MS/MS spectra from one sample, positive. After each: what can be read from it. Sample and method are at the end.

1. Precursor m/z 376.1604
- TALL, above 30% of base peak: 358.1500 [C16H24NO8+ (loss of H2O)]	256.1181 [C12H18NO5+]	238.1076 [C12H16NO4+]	194.1177 [C11H16NO2+]
- MEDIUM, 10-30%: 340.1394 [C16H22NO7+ (loss of 2 H2O)]	314.1600 [C15H24NO6+ (loss of CH2O3)]	312.1444 [C15H22NO6+ (loss of CH2O2 + H2O)]	284.1131 [C13H18NO6+ (loss of C3H8O3)]	259.0815 [C11H15O7+]	220.0971	174.1126 [C8H16NO3+]	167.0340 [C8H7O4+]	139.0390 [C7H7O3+]	103.0390 [C4H7O3+]
Assignment: Composition C16H26NO9+; not identified further. Class: Carboxylic acids and derivatives. Eluted at 2.3 min.

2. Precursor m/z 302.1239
- TALL, above 30% of base peak: 256.1183 [C12H18NO5+ (loss of CH2O2)]	238.1077 [C12H16NO4+ (loss of CH2O2 + H2O)]	182.0450 [C8H8NO4+]	118.0863 [C5H12NO2+]
- MEDIUM, 10-30%: 284.1133 [C13H18NO6+ (loss of H2O)]	240.1385	220.0971 [C12H14NO3+ (loss of CH6O4)]	218.1026 [C9H16NO5+ (loss of C4H4O2)]	200.0919 [C9H14NO4+]	167.0341 [C8H7O4+]	139.0391 [C7H7O3+]
- SHORT, below 10%: 239.1110	192.1021 [C11H14NO2+]	152.0344 [C7H6NO3+]
Assignment: Ion C13H20NO7+, likely [M+H]+ of C13H19NO7; structure open. Eluted at 2.3 min.

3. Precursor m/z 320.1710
- TALL, above 30% of base peak: 218.1026 [C9H16NO5+]	200.0919 [C9H14NO4+]	144.0657 [C6H10NO3+]
- MEDIUM, 10-30%: 302.1602 [C14H24NO6+ (loss of H2O)]	201.1235	173.0811 [C8H13O4+]	159.1018 [C8H15O3+]	116.0707 [C5H10NO2+]
- SHORT, below 10%: 284.1495 [C14H22NO5+ (loss of 2 H2O)]	240.1385	236.1131 [C9H18NO6+ (loss of C5H8O)]	228.1233 [C11H18NO4+ (loss of C3H8O3)]	219.1058	182.0450
Assignment: Ion C14H26NO7+, likely [M+H]+ of C14H25NO7; structure open. Eluted at 2.3 min.

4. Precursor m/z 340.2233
- TALL, above 30% of base peak: 209.1287 [C11H17N2O2+]	181.1337 [C10H17N2O+]	153.1388 [C9H17N2+]
- MEDIUM, 10-30%: 340.2236 [precursor]	243.1707 [C12H23N2O3+ (loss of C5H7NO)]	181.0974 [C9H13N2O2+]
- SHORT, below 10%: 210.1322	209.0925 [C10H13N2O3+]	182.1372	154.1421	132.1021 [C6H14NO2+]
Assignment: Ion C17H30N3O4+, likely [M+H]+ of C17H29N3O4; structure open. Eluted at 2.4 min.

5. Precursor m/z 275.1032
- TALL, above 30% of base peak: 202.0865 [C12H12NO2+ (loss of C2H3NO2)]	159.0919 [C10H11N2+]
- MEDIUM, 10-30%: 184.0759 [C12H10NO+ (loss of C2H5NO3)]
- SHORT, below 10%: 275.1025 [precursor]	258.0765 [C14H12NO4+ (loss of NH3)]	240.0658 [C14H10NO3+ (loss of H2O + NH3)]	203.0900	188.0708 [C11H10NO2+ (loss of C3H5NO2)]	160.0952	130.0653 [C9H8N+]
Assignment: Ion C14H15N2O4+, likely [M+H]+ of C14H14N2O4; structure open. Eluted at 2.4 min.
Ranked candidates for C14H14N2O4 [M+H]+: 31% CC1(C(=O)O)NC(C(=O)O)Cc2c1[nH]c1ccccc21 | 9% O=C(O)CC1NC(C(=O)O)Cc2c1[nH]c1ccccc21 (in silico) | 3% 3-(1H-indol-3-yl)-2-(2-oxopropanoylamino)propanoic acid, CC(=O)C(=O)NC(Cc1c[nH]c2ccccc12)C(=O)O (in silico) | 57% other

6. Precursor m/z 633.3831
- TALL, above 30% of base peak: 391.2557 [C17H35N4O6+]	243.1344	201.1236 [C9H17N2O3+]
- MEDIUM, 10-30%: 633.3828 [precursor]	443.2507 [C20H35N4O7+]	191.1393 [C8H19N2O3+]
- SHORT, below 10%: 401.2401	392.2587	361.2454 [C16H33N4O5+]	244.1381	229.1551 [C11H21N2O3+]	183.1132 [C9H15N2O2+]	102.0915 [C5H12NO+]
Assignment: Ion C28H53N6O10+, likely [M+H]+ of C28H52N6O10; structure open. Eluted at 2.4 min.
Ranked candidates for C28H52N6O10 [M+H]+: 20% CC(=O)N(O)CCCCCNC(=O)CCC(=O)N(O)CCCCCNC(=O)CCC(=O)N(O)CCCCCNC(=O)C(C)O (in silico) | 80% other

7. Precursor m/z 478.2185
- TALL, above 30% of base peak: 478.2189 [precursor]	432.2135 [C22H30N3O6+ (loss of CH2O2)]	414.2030 [C22H28N3O5+ (loss of CH2O2 + H2O)]	364.1872 [C18H26N3O5+]	318.1817 [C17H24N3O3+]
- MEDIUM, 10-30%: 460.2080 [C23H30N3O7+ (loss of H2O)]	415.2060	300.1711 [C17H22N3O2+]	295.1294 [C14H19N2O5+]	130.0864 [C6H12NO2+]	110.0715 [C5H8N3+]
- SHORT, below 10%: 433.2188	249.1237 [C13H17N2O3+]	129.1024 [C6H13N2O+]
Assignment: Ion C23H32N3O8+, likely [M+H]+ of C23H31N3O8; structure open. Eluted at 2.4 min.

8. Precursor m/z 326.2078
- TALL, above 30% of base peak: 211.1444 [C11H19N2O2+]	183.1495 [C10H19N2O+]
- MEDIUM, 10-30%: 116.0708 [C5H10NO2+]
- SHORT, below 10%: 229.1551 [C11H21N2O3+ (loss of C5H7NO)]	184.1528
Assignment: Ion C16H28N3O4+, likely [M+H]+ of C16H27N3O4; structure open. Eluted at 2.4 min.
Ranked candidates for C16H27N3O4 [M+H]+: 47% Pro-Ile-Pro, CCC(C)C(NC(=O)C1CCCN1)C(=O)N1CCCC1C(=O)O | 14% Pro-Leu-Pro, CC(C)CC(NC(=O)C1CCCN1)C(=O)N1CCCC1C(=O)O | 39% other

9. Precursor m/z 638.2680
- TALL, above 30% of base peak: 360.1042 [C13H18N3O9+]	344.1455	277.1189 [C14H17N2O4+]	245.0772 [C9H13N2O6+]	231.0616 [C8H11N2O6+]
- MEDIUM, 10-30%: 638.2672 [precursor]	525.1832 [C22H29N4O11+]	473.1889 [C19H29N4O10+]	445.1933 [C18H29N4O9+]	427.1831	342.0936	332.1088	217.0824 [C8H13N2O5+]	185.0559 [C7H9N2O4+]
Assignment: Ion C28H40N5O12+, likely [M+H]+ of C28H39N5O12; structure open. Eluted at 2.4 min.

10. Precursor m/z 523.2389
- TALL, above 30% of base peak: 277.1187 [C14H17N2O4+]	245.0773 [C9H13N2O6+]	229.1187 [C10H17N2O4+]	201.1237 [C9H17N2O3+]	166.0866 [C9H12NO2+]
- MEDIUM, 10-30%: 410.1566 [C18H24N3O8+]	358.1622 [C15H24N3O7+]	231.1133 [C13H15N2O2+]	217.0824 [C8H13N2O5+]	183.1130 [C9H15N2O2+]	129.1026 [C6H13N2O+]	120.0810 [C8H10N+]	102.0550 [C4H8NO2+]
- SHORT, below 10%: 278.1222
Assignment: Ion C24H35N4O9+, likely [M+H]+ of C24H34N4O9; structure open. Eluted at 2.5 min.

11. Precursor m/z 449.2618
- TALL, above 30% of base peak: 449.2621 [precursor]	249.1449 [C10H21N2O5+]	201.1236 [C9H17N2O3+]
- MEDIUM, 10-30%: 319.2346 [C14H31N4O4+]	120.0810 [C8H10N+]	102.0915 [C5H12NO+]
- SHORT, below 10%: 359.2671 [C17H35N4O4+ (loss of C2H2O4)]	345.2500 [C16H33N4O4+]	331.1507 [C14H23N2O7+]	250.1487	211.1447 [C11H19N2O2+]	132.0657 [C5H10NO3+]	130.0866 [C6H12NO2+]	100.0395 [C4H6NO2+]
Assignment: Ion C19H37N4O8+, likely [M+H]+ of C19H36N4O8; structure open. Eluted at 2.5 min.

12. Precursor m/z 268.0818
- TALL, above 30% of base peak: 222.0765 [C11H12NO4+ (loss of CH2O2)]
- MEDIUM, 10-30%: 204.0658 [C11H10NO3+ (loss of CH2O2 + H2O)]	168.0294 [C7H6NO4+]
- SHORT, below 10%: 223.0798	222.1123	178.0865 [C10H12NO2+ (loss of C2H2O4)]	152.0345 [C7H6NO3+]	150.0188 [C7H4NO3+]	134.0966 [C9H12N+]
Assignment: Ion C12H14NO6+, likely [M+H]+ of C12H13NO6; structure open. Eluted at 2.5 min.
Ranked candidates for C12H13NO6 [M+H]+: 5% O=C(O)CC=CC=C1C=C(C(=O)O)NC(C(=O)O)C1 (in silico) | 5% 5-(1,3-dioxepan-2-yl)pyridine-2,3-dicarboxylic acid, O=C(O)c1cc(C2OCCCCO2)cnc1C(=O)O | 90% other

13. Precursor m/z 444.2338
- TALL, above 30% of base peak: 444.2349 [precursor]	398.2292 [C19H32N3O6+ (loss of CH2O2)]
- MEDIUM, 10-30%: 399.2325	298.1291 [C14H20NO6+]	295.1293 [C14H19N2O5+]	252.1234 [C13H18NO4+]
- SHORT, below 10%: 426.2237 [C20H32N3O7+ (loss of H2O)]	380.2184 [C19H30N3O5+ (loss of CH2O2 + H2O)]	354.2393 [C18H32N3O4+ (loss of C2H2O4)]	331.1502 [C14H23N2O7+]	285.1449 [C13H21N2O5+]	270.1339 [C13H20NO5+]	267.1345 [C13H19N2O4+]
Assignment: Ion C20H34N3O8+, likely [M+H]+ of C20H33N3O8; structure open. Eluted at 2.5 min.

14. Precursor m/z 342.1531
- TALL, above 30% of base peak: 342.1529 [precursor]	228.1210 [C9H19NNaO4+]
- MEDIUM, 10-30%: 222.0764 [C11H12NO4+]	201.1236	183.1494
- SHORT, below 10%: 297.1806	243.1344	229.1552	229.1245	229.0687 [C8H14NaO6+]	211.1442	202.1269	144.1021 [C7H14NO2+]	102.0915 [C5H12NO+]
Assignment: Ion C14H25NNaO7+, likely [M+Na]+ of C14H25NO7; structure open. Another ion of the same compound would help confirm this. Eluted at 2.5 min.

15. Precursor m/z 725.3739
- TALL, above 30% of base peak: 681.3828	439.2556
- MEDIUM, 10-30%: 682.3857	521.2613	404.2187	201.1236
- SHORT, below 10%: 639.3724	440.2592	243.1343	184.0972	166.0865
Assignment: Unassigned. Eluted at 2.5 min.

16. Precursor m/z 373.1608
- TALL, above 30% of base peak: 327.1554 [C15H23N2O6+ (loss of CH2O2)]	242.0662 [C10H12NO6+]	214.0712 [C9H12NO5+]
- MEDIUM, 10-30%: 281.1500 [C14H21N2O4+ (loss of C2H4O4)]	252.1233 [C13H18NO4+]	153.1388 [C9H17N2+]
- SHORT, below 10%: 284.1136 [C13H18NO6+ (loss of C3H7NO2)]	270.1338 [C13H20NO5+]	243.0697	236.0921 [C12H14NO4+]	209.1287 [C11H17N2O2+]	196.0604 [C9H10NO4+]	181.1337 [C10H17N2O+]	132.1020 [C6H14NO2+]
Assignment: Ion C16H25N2O8+, likely [M+H]+ of C16H24N2O8; structure open. Eluted at 2.6 min.

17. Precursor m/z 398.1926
- TALL, above 30% of base peak: 398.1927 [precursor]	380.1820 [C18H26N3O6+ (loss of H2O)]	362.1714 [C18H24N3O5+ (loss of 2 H2O)]	336.1921 [C17H26N3O4+ (loss of CH2O3)]	273.1600 [C16H21N2O2+]	245.1651 [C15H21N2O+]	147.1129 [C6H15N2O2+]	136.1122 [C9H14N+]	128.0707 [C6H10NO2+]
- MEDIUM, 10-30%: 317.1500 [C17H21N2O4+ (loss of CH7NO3)]	301.1550 [C17H21N2O3+ (loss of CH7NO4)]	291.1706 [C16H23N2O3+]	164.1072 [C10H14NO+]	130.0864 [C6H12NO2+]
Assignment: Composition C18H28N3O7+; not identified further. Eluted at 2.6 min.

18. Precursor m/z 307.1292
- TALL, above 30% of base peak: 245.1288 [C14H17N2O2+ (loss of CH2O3)]	176.0709 [C10H10NO2+]
- MEDIUM, 10-30%: 217.0978 [C12H13N2O2+ (loss of C3H6O3)]	184.1124 [C13H14N+]	166.0865 [C9H12NO2+]
- SHORT, below 10%: 307.1294 [precursor]	263.1394 [C14H19N2O3+ (loss of CO2)]	246.1323	228.1019 [C14H14NO2+ (loss of CH5NO3)]	172.1122 [C12H14N+]	130.0653 [C9H8N+]	120.0810 [C8H10N+]
Assignment: Ion C15H19N2O5+, likely [M+H]+ of C15H18N2O5; structure open. Eluted at 2.6 min.
Ranked candidates for C15H18N2O5 [M+H]+: 27% O=C(O)C(Cc1ccccc1)NC(=O)C1CCCN1C(=O)O | 6% Carbobenzoxyglycyl-proline, O=C(NCC(=O)N1CCCC1C(=O)O)OCc1ccccc1 | 67% other

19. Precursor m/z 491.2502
- TALL, above 30% of base peak: 263.1393 [C14H19N2O3+]
- MEDIUM, 10-30%: 227.1030 [C10H15N2O4+]	201.1235 [C9H17N2O3+]
- SHORT, below 10%: 264.1430	229.1185 [C10H17N2O4+]	199.1079 [C9H15N2O3+]	166.0865 [C9H12NO2+]	120.0808 [C8H10N+]
Assignment: Ion C24H35N4O7+, likely [M+H]+ of C24H34N4O7; structure open. Eluted at 2.6 min.

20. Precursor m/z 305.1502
- TALL, above 30% of base peak: 305.1499 [precursor]	191.0817 [C10H11N2O2+]
- MEDIUM, 10-30%: 163.0868 [C9H11N2O+]	156.0293 [C6H6NO4+]	131.0493 [C9H7O+]	103.0543 [C8H7+]
- SHORT, below 10%: 192.0851	188.0708 [C11H10NO2+]	149.0598 [C9H9O2+]	132.0526	107.0493 [C7H7O+]
Assignment: Ion C16H21N2O4+, likely [M+H]+ of C16H20N2O4; structure open. Eluted at 2.7 min.

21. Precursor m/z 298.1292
- TALL, above 30% of base peak: 252.1234 [C13H18NO4+ (loss of CH2O2)]	167.0341 [C8H7O4+]	139.0391 [C7H7O3+]	132.1021 [C6H14NO2+]
- MEDIUM, 10-30%: 280.1187 [C14H18NO5+ (loss of H2O)]	253.1174	234.1129 [C13H16NO3+ (loss of CH2O2 + H2O)]	211.1445	166.0501 [C8H8NO3+]	111.0443 [C6H7O2+]
- SHORT, below 10%: 206.1178 [C12H16NO2+ (loss of C2H4O4)]	199.1441	148.1122 [C10H14N+]	130.0864 [C6H12NO2+]
Assignment: Composition C14H20NO6+; not identified further. Eluted at 2.7 min.

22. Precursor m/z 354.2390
- TALL, above 30% of base peak: 223.1444 [C12H19N2O2+]	195.1494 [C11H19N2O+]	167.1545 [C10H19N2+]
- MEDIUM, 10-30%: 354.2391 [precursor]	257.1862 [C13H25N2O3+ (loss of C5H7NO)]
- SHORT, below 10%: 224.1479	196.1528	168.1577
Assignment: Ion C18H32N3O4+, likely [M+H]+ of C18H31N3O4; structure open. Eluted at 2.7 min.

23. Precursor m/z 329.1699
- TALL, above 30% of base peak: 311.1604 [C15H23N2O5+ (loss of H2O)]	229.1551 [C11H21N2O3+]	215.1394 [C10H19N2O3+]	212.0921 [C10H14NO4+]	184.0971 [C9H14NO3+]	171.0767 [C7H11N2O3+]	158.0968 [C11H12N+]
- MEDIUM, 10-30%: 185.1077 [C12H13N2+]	169.1338 [C9H17N2O+]	159.1000	125.0712 [C6H9N2O+]	116.0708 [C5H10NO2+]
- SHORT, below 10%: 311.1401	197.1287 [C10H17N2O2+]
Assignment: Ion C15H25N2O6+, likely [M+H]+ of C15H24N2O6; structure open. Eluted at 2.7 min.

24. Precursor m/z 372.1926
- TALL, above 30% of base peak: 257.1287 [C15H17N2O2+]	229.1339 [C14H17N2O+]	201.1388 [C13H17N2+]
- MEDIUM, 10-30%: 327.1552	275.1393 [C15H19N2O3+ (loss of C5H7NO)]	242.0661	208.1335 [C12H18NO2+]	132.0809 [C9H10N+]	128.0707 [C6H10NO2+]
- SHORT, below 10%: 372.1922 [precursor]	252.1233 [C13H18NO4+]	230.1374	202.1422	148.1122 [C10H14N+]
Assignment: Ion C20H26N3O4+, likely [M+H]+ of C20H25N3O4; structure open. Eluted at 2.8 min.

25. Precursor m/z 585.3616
- TALL, above 30% of base peak: 585.3617 [precursor]	385.2451 [C18H33N4O5+]	267.1343	201.1236 [C9H17N2O3+]
- MEDIUM, 10-30%: 386.2486	285.1449	185.1287 [C9H17N2O2+]	183.1131 [C9H15N2O2+]	168.1022 [C9H14NO2+]
- SHORT, below 10%: 567.3511	467.2507 [C22H35N4O7+]	401.2401 [C18H33N4O6+]	367.2342	166.0866 [C9H12NO2+]
Assignment: C27H48N6O8, seen as [M+H]+. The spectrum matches dehydroxynocardamine, C1CCCCN(O)C(=O)CCC(=O)NCCCCCN(O)C(=O)CCC(=O)NCCCCCNC(=O)CCC(=O)N1 (MSI level 2). No standard was run, so an isomer is possible. Eluted at 2.8 min.

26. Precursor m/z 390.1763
- TALL, above 30% of base peak: 372.1659 [C17H26NO8+ (loss of H2O)]	270.1340 [C13H20NO5+]	252.1234 [C13H18NO4+]
- MEDIUM, 10-30%: 373.1693	208.1335 [C12H18NO2+]	188.1284 [C9H18NO3+]	184.0608 [C8H10NO4+]	103.0391 [C4H7O3+]
- SHORT, below 10%: 354.1551 [C17H24NO7+ (loss of 2 H2O)]	259.0817 [C11H15O7+]	234.1129	167.0342 [C8H7O4+]	139.0391 [C7H7O3+]	120.0810 [C8H10N+]
Assignment: Composition C17H28NO9+; not identified further. Eluted at 2.8 min.

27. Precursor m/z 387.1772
- TALL, above 30% of base peak: 341.1712 [C16H25N2O6+ (loss of CH2O2)]	256.0819 [C11H14NO6+]	228.0869 [C10H14NO5+]
- MEDIUM, 10-30%: 298.1290 [C14H20NO6+ (loss of C3H7NO2)]	295.1657 [C15H23N2O4+ (loss of C2H4O4)]	270.1339 [C13H20NO5+]	252.1234 [C13H18NO4+]	210.0764 [C10H12NO4+]
- SHORT, below 10%: 342.1741	323.1609 [C16H23N2O5+ (loss of CH2O2 + H2O)]	318.0617	317.0585	269.1503 [C13H21N2O4+]	257.0852
Assignment: Ion C17H27N2O8+, likely [M+H]+ of C17H26N2O8; structure open. Class: Carboxylic acids and derivatives. Eluted at 2.8 min.

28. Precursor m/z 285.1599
- TALL, above 30% of base peak: 285.1599 [precursor]
- MEDIUM, 10-30%: 245.1287 [C14H17N2O2+ (loss of C3H4)]
- SHORT, below 10%: 137.1074 [C8H13N2+]	120.0809 [C8H10N+]
Assignment: Composition C17H21N2O2+; not identified further. Eluted at 2.8 min.

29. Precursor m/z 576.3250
- TALL, above 30% of base peak: 243.1343 [C11H19N2O4+ from *C(=O)CCC(O)=NCCCCCN(O)C(C)=O]	201.1236 [C9H17N2O3+ from *CC(O)=NCCCCCN(O)C(C)=O]
- MEDIUM, 10-30%: 334.1977 [C14H28N3O6+ from *N(O)CCCCCN=C(O)CCC(=O)N(O)CCCCC(=O)O]
- SHORT, below 10%: 401.2403	244.1381	202.1271	165.1025 [C9H13N2O+]	144.1022 [C7H14NO2+ from *CCCCCN(O)C(C)=O]
Assignment: Neutral formula C25H45N5O10 ([M+H]+); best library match MFO-1, SMILES CC(=O)N(O)CCCCCN=C(O)CCC(=O)N(O)CCCCCN=C(O)CCC(=O)N(O)CCCCC(=O)O. Stereochemistry is not determined. Eluted at 2.9 min.

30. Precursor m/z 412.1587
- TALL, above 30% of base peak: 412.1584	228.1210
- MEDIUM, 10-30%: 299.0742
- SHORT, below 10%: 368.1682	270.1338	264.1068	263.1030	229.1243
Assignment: No annotation. Eluted at 2.9 min.

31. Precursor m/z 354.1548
- TALL, above 30% of base peak: 336.1445 [C17H22NO6+ (loss of H2O)]	216.1022 [C13H14NO2+]	120.0809 [C8H10N+]
- MEDIUM, 10-30%: 244.0971 [C14H14NO3+]	234.1127 [C13H16NO3+]	222.1128 [C12H16NO3+]	103.0391 [C4H7O3+]
- SHORT, below 10%: 337.1479	318.1340 [C17H20NO5+ (loss of 2 H2O)]	218.1026 [C9H16NO5+]	200.0919 [C9H14NO4+]	189.0759 [C8H13O5+]	121.0842	115.0391 [C5H7O3+]
Assignment: Ion C17H24NO7+, likely [M+H]+ of C17H23NO7; structure open. Eluted at 2.9 min.

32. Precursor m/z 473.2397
- TALL, above 30% of base peak: 298.1918 [C18H24N3O+]	196.0759 [C13H10NO+]	185.1076 [C12H13N2+]	158.0967 [C11H12N+]
- MEDIUM, 10-30%: 326.1868 [C19H24N3O2+]	299.1950	299.1242 [C13H19N2O6+]	271.1292 [C12H19N2O5+]	261.1449 [C11H21N2O5+]	253.1186 [C12H17N2O4+]	213.1028 [C13H13N2O+]	156.0812 [C11H10N+]	148.0606 [C5H10NO4+]	141.1024 [C7H13N2O+]
Assignment: Ion C24H33N4O6+, likely [M+H]+ of C24H32N4O6; structure open. Eluted at 2.9 min.

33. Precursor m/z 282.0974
- TALL, above 30% of base peak: 168.0294 [C7H6NO4+]
- MEDIUM, 10-30%: 236.0921 [C12H14NO4+ (loss of CH2O2)]	150.0188 [C7H4NO3+]
- SHORT, below 10%: 192.1021 [C11H14NO2+ (loss of C2H2O4)]	153.0409
Assignment: Ion C13H16NO6+, likely [M+H]+ of C13H15NO6; structure open. Eluted at 2.9 min.

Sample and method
Organism or sample type: Actinobacteria bacterium OV320
Mass spectrometer: Q Exactive
Preparation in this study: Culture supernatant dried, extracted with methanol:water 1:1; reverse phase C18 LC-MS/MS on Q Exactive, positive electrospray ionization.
Medium: R2A
Strain: Actinobacteria bacterium OV320
Extract: methanol-water (1:1)
Method: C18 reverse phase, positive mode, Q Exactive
Material: culture supernatant
Data set: Populus trees 153 microbial isolates
Repository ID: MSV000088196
